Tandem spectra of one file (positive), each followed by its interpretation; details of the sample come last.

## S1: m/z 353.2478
intense:
353.2477 [precursor]
moderate:
95.0861 [C7H11+]	145.1009 [C11H13+]	157.1013 [C12H13+]	159.1171 [C12H15+]	211.1484 [C16H19+]	335.2370 [C24H31O+]
faint:
109.1015 [C8H13+]	119.0860 [C9H11+]	143.0854 [C11H11+]	169.1007 [C13H13+]	171.1168 [C13H15+]	197.1326 [C15H17+]	317.2251
What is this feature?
The ion is C24H33O2+. Likely class: Steroids and steroid derivatives. Possibly formed in the source. tR 237 s.

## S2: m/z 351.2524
intense:
95.0861 [C7H11+]	107.0860 [C8H11+]	121.1015 [C9H13+]	133.1014 [C10H13+]	147.1169 [C11H15+]	159.1170 [C12H15+]	279.2106	297.2214 [C21H29O+]	315.2317 [C21H31O2+]	333.2429 [C21H33O3+]	351.2534 [precursor]
moderate:
81.0706 [C6H9+]	135.1170 [C10H15+]	145.1014 [C11H13+]
Which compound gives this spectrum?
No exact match. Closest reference: aphidicolin, CC1(CO)C(O)CCC2(C)C1CCC1CC3CC12CCC3(O)CO ([M+H-H2O]+ 321.2424), shifted by +30.0106 (+CH2O). Ion formula C21H35O4+. Treat the relationship as a lead only. tR 238 s.

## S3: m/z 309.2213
intense:
309.2222 [precursor]
moderate:
81.0706 [C6H9+]	95.0862 [C7H11+]	251.1802 [C19H23+]	281.2272 [C21H29+]	291.2120 [C22H27+]
faint:
93.0707 [C7H9+]	105.0706 [C8H9+]	107.0860 [C8H11+]	119.0860 [C9H11+]	145.1020 [C11H13+]	185.1326 [C14H17+]	211.1490 [C16H19+]	235.1496 [C18H19+]
Which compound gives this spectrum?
The ion is C22H29O+. tR 239 s.

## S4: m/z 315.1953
intense:
147.0807 [C10H11O+]	175.1121 [C12H15O+]	269.1903 [C19H25O+]	315.1960 [precursor]
moderate:
95.0861 [C7H11+]	107.0862 [C8H11+]	121.1017 [C9H13+]	133.1015 [C10H13+]	145.1013 [C11H13+]	147.1173 [C11H15+]	157.1016 [C12H13+]	251.1797 [C19H23+]	297.1856 [C20H25O2+]	297.2216
What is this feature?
The ion is C20H27O3+. tR 239 s.

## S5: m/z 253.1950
intense:
253.1954 [precursor]
moderate:
143.0860 [C11H11+]	157.1014 [C12H13+]	197.1328 [C15H17+]
faint:
81.0707 [C6H9+]	95.0861 [C7H11+]	105.0704 [C8H9+]	145.1015 [C11H13+]	159.1171 [C12H15+]	169.1013 [C13H13+]	171.1167 [C13H15+]	183.1176 [C14H15+]	211.1489 [C16H19+]	225.1643 [C17H21+]
Annotation?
The ion is C19H25+. tR 239 s.

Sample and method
Sample origin: Rattus norvegicus
Acquired on: Q Exactive
Study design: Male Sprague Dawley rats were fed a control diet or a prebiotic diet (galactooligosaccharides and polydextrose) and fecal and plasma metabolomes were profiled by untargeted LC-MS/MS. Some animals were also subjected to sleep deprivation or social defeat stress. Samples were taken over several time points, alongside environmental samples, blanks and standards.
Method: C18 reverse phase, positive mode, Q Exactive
Material: feces
Latitude and longitude as deposited: 42.06 N, 87.67 W
Treatment: prebiotic diet (GOS and polydextrose)
Strain: Sprague Dawley
Extract: methanol-water methanol-water (1:1)
Time: time point 2
Data set: ONR Primary - Stool and Plasma
